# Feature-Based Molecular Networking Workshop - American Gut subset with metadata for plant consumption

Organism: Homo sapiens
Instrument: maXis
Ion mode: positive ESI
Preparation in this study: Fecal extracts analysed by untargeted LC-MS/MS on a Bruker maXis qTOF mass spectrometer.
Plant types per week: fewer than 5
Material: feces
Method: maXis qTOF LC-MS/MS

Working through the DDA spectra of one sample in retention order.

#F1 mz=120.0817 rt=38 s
Mid-size peaks [5–30 %] at m/z 77.042	93.071 [C7H9+ (loss of HCN)]	103.056 [C8H7+ (loss of NH3)]	105.067	118.069.
Big peaks [> 30 %] at m/z 120.082 [precursor].
What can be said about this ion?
Ion formula C8H10N+; adduct and structure open. Confidence 0.90.

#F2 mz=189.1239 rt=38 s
Small peaks [≤ 5 %] at m/z 87.052	97.038	114.089	117.063	128.077	129.102 [C6H13N2O+ (loss of C2H4O2)]	131.055	133.051	136.072	138.130	143.075	147.061	160.972.
Mid-size peaks [5–30 %] at m/z 75.057	84.082 [C5H10N+ (loss of C3H7NO3)]	112.080	115.057	118.067	126.092 [C7H12NO+ (loss of CH5NO2)]	130.086 [C6H12NO2+ (loss of C2H5NO)]	144.080	144.118	146.063	171.055.
Big peaks [> 30 %] at m/z 86.098	132.103 [C6H14NO2+ (loss of C2H3NO)]	143.118 [C7H15N2O+ (loss of CH2O2)]	189.124 [precursor].
What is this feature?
Likely formula C8H16N2O3 ([M+H]+, ion C8H17N2O3+). Likely class: Carboxylic acids and derivatives. Confidence 0.91.
Structure candidates for C8H16N2O3 [M+H]+, most likely first: 0.15 Gly-Ile, CCC(C)C(NC(=O)CN)C(=O)O | 0.11 Gly-Leu, CC(C)CC(NC(=O)CN)C(=O)O | 0.04 2-[(2-aminoacetyl)amino]-2-ethylbutanoic acid, CCC(CC)(NC(=O)CN)C(=O)O | 0.70 none of these

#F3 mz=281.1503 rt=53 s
Small peaks [≤ 5 %] at m/z 182.066	247.091.
Mid-size peaks [5–30 %] at m/z 84.080	89.059	91.057	101.107	114.057	119.051	120.081 [C8H10N+ (loss of C6H11NO4)]	123.059	133.032	137.080	153.043	162.046	163.089	164.040	164.072 [C9H10NO2+ (loss of C5H11NO2)]	165.054	185.996	199.111	212.144	217.023	233.165	235.151	236.137	279.093	281.154 [precursor].
Big peaks [> 30 %] at m/z 136.076 [C8H10NO+ (loss of C6H11NO3)].
Which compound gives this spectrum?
Likely formula C14H20N2O4 ([M+H]+, ion C14H21N2O4+). Likely class: Carboxylic acids and derivatives. Confidence 0.98.
Structure candidates for C14H20N2O4 [M+H]+, most likely first: 0.17 Tyrosyl-Valine, CC(C)C(NC(=O)C(N)Cc1ccc(O)cc1)C(=O)O | 0.05 CCCC(NC(=O)C(N)Cc1ccc(O)cc1)C(=O)O (in silico) | 0.04 CCCC(N)C(=O)NC(Cc1ccc(O)cc1)C(=O)O | 0.74 none of these

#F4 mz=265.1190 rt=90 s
Small peaks [≤ 5 %] at m/z 101.070	131.057.
Mid-size peaks [5–30 %] at m/z 83.062	84.046	91.055 [C7H7+ benzyl/tropylium]	120.082	129.067 [C5H9N2O2+ (loss of C8H8O2)]	136.076 [C8H10NO+ from *N=C(O)Cc1ccccc1]	147.077 [C5H11N2O3+ (loss of C8H6O)]	248.090	265.119 [precursor].
Big peaks [> 30 %] at m/z 130.051 [C5H8NO3+ from *C(CCC(=N)O)C(=O)O].
Which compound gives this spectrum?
Phenylacetylglutamine, C13H16N2O4, [M+H]+, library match (level 2). SMILES N=C(O)CCC(N=C(O)Cc1ccccc1)C(=O)O No standard was run, so an isomer is possible.

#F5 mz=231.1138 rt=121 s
Small peaks [≤ 5 %] at m/z 88.027	132.077	144.060	145.077	169.089	170.090	172.078	191.077	196.075.
Mid-size peaks [5–30 %] at m/z 86.098	130.068	143.074 [C10H9N+•]	144.081	154.064	156.083	157.090	159.102	167.073	168.083 [C12H10N+ (loss of CH5NO2)]	185.107.
Big peaks [> 30 %] at m/z 158.098 [C11H12N+ (loss of C2H3NO2)]	188.071 [C11H10NO2+ (loss of C2H5N)]	214.087 [C13H12NO2+ (loss of NH3)]	231.114 [precursor].
Which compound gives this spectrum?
Formula C13H14N2O2, ion [M+H]+. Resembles Tetrahydroharman-3-carboxylic acid (CC1NC(C(=O)O)Cc2c1[nH]c1ccccc21) but not peak for peak; possibly an isomer. (Alkaloids and derivatives / Harmala alkaloids)

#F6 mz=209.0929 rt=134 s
Small peaks [≤ 5 %] at m/z 84.083	84.959	136.038	136.078	149.076	151.066	155.013	180.065	193.138	199.113.
Mid-size peaks [5–30 %] at m/z 97.032	100.077 [C5H10NO+ (loss of C5H3NO2)]	110.076	121.033	121.078	125.073	135.087	142.039	153.065	162.014	163.085	167.041	181.132	184.965	185.035	196.027.
Big peaks [> 30 %] at m/z 120.082 [C8H10N+ (loss of C2H3NO3)]	166.087 [C9H12NO2+ (loss of HNCO)].
Which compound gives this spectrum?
Likely formula C10H12N2O3 ([M+H]+, ion C10H13N2O3+). Confidence 0.94.
Structure candidates for C10H12N2O3 [M+H]+, most likely first: 0.43 N-carbamoylphenylalanine, NC(=O)NC(Cc1ccccc1)C(=O)O | 0.07 Allobarbital, C=CCC1(CC=C)C(=O)NC(=O)NC1=O | 0.50 none of these

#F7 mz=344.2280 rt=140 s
Small peaks [≤ 5 %] at m/z 132.101	178.116	183.115	195.121	201.121	215.104	228.135	231.170	342.199.
Mid-size peaks [5–30 %] at m/z 86.097	134.090	141.102	186.126	187.107	200.138	214.119	221.138	239.148	283.175	328.205.
Big peaks [> 30 %] at m/z 89.061 [C4H9O2+ from *CCOCCO]	133.087 [C6H13O3+ from *CCOCCOCCO]	177.112 [C8H17O4+ from *CCOCCOCCOCCO]	327.202 [C14H31O8+ (loss of NH3)].
Identity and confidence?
Best structure, with high confidence: heptaethylene glycol, OCCOCCOCCOCCOCCOCCOCCO (C14H30O8, [M+NH4]+). Likely class: Organooxygen compounds. Confidence 0.92.
Structure candidates for C14H30O8 [M+NH4]+, most likely first: 0.92 heptaethylene glycol, OCCOCCOCCOCCOCCOCCOCCO | 0.08 none of these

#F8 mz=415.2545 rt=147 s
Small peaks [≤ 5 %] at m/z 87.046 [C4H7O2+]	90.064	131.071 [C6H11O3+]	371.228 [C16H35O9+ (loss of C2H4O)].
Mid-size peaks [5–30 %] at m/z 134.090	221.139 [C10H21O5+ from *CCOCCOCCOCCOCCO]	415.254 [precursor].
Big peaks [> 30 %] at m/z 89.061 [C4H9O2+ from *CCOCCO]	133.087 [C6H13O3+ from *CCOCCOCCO]	177.113 [C8H17O4+ from *CCOCCOCCOCCO].
Best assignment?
Neutral formula C18H38O10 ([M+H]+); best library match Nonaethylene glycol, SMILES C(CO)OCCOCCOCCOCCOCCOCCOCCOCCO.

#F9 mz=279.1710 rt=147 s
Small peaks [≤ 5 %] at m/z 132.103 [C6H14NO2+ (loss of C9H9NO)]	233.164.
Mid-size peaks [5–30 %] at m/z 86.098	103.055 [C8H7+ (loss of C7H16N2O3)]	121.085	279.171 [precursor].
Big peaks [> 30 %] at m/z 120.082 [C8H10N+ (loss of C7H13NO3)].
Best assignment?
Neutral formula C15H22N2O3 ([M+H]+); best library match H-Phe-Leu-OH, SMILES CC(C)CC(NC(=O)C(N)Cc1ccccc1)C(=O)O. The spectrum does not separate it from Phenylalanylisoleucine (CCC(C)C(NC(=O)C(N)Cc1ccccc1)C(=O)O).

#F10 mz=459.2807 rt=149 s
Small peaks [≤ 5 %] at m/z 90.065	107.072 [C4H11O3+]	131.071 [C6H11O3+]	175.096	178.117	415.254 [C18H39O10+ (loss of C2H4O)].
Mid-size peaks [5–30 %] at m/z 87.045 [C4H7O2+]	134.089	221.139 [C10H21O5+]	459.278 [precursor].
Big peaks [> 30 %] at m/z 89.061 [C4H9O2+]	133.087 [C6H13O3+]	177.113 [C8H17O4+].
What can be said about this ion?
Level 3: C20H42O11 | [M+H]+ | decaethylene glycol or isomer | OCCOCCOCCOCCOCCOCCOCCOCCOCCOCCO. Compound class: Organic oxygen compounds / Organooxygen compounds.

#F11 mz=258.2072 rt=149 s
Small peaks [≤ 5 %] at m/z 81.072	95.086 [C7H11+ (loss of C7H17NO3)]	147.038	147.117	241.199.
Mid-size peaks [5–30 %] at m/z 222.187 [C14H24NO+ (loss of 2 H2O)].
Big peaks [> 30 %] at m/z 240.196 [C14H26NO2+ (loss of H2O)]	258.207 [precursor].
Annotation?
Likely formula C14H27NO3 ([M+H]+, ion C14H28NO3+). Confidence 0.93.
Structure candidates for C14H27NO3 [M+H]+, most likely first: 0.21 CC1NC(CCCCCCCC(=O)O)CCC1O | 0.79 none of these

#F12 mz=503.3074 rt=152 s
Small peaks [≤ 5 %] at m/z 86.097	131.072 [C6H11O3+]	330.128.
Mid-size peaks [5–30 %] at m/z 87.045 [C4H7O2+]	134.091	221.138	503.307 [precursor].
Big peaks [> 30 %] at m/z 89.061 [C4H9O2+ from *CCOCCO]	133.087 [C6H13O3+ from *CCOCCOCCO]	177.113 [C8H17O4+ from *CCOCCOCCOCCO].
Which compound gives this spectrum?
Neutral formula C22H46O12 ([M+H]+); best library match undecaethylene glycol, SMILES OCCOCCOCCOCCOCCOCCOCCOCCOCCOCCOCCO. No standard was run, so an isomer is possible. Compound class: Organooxygen compounds.
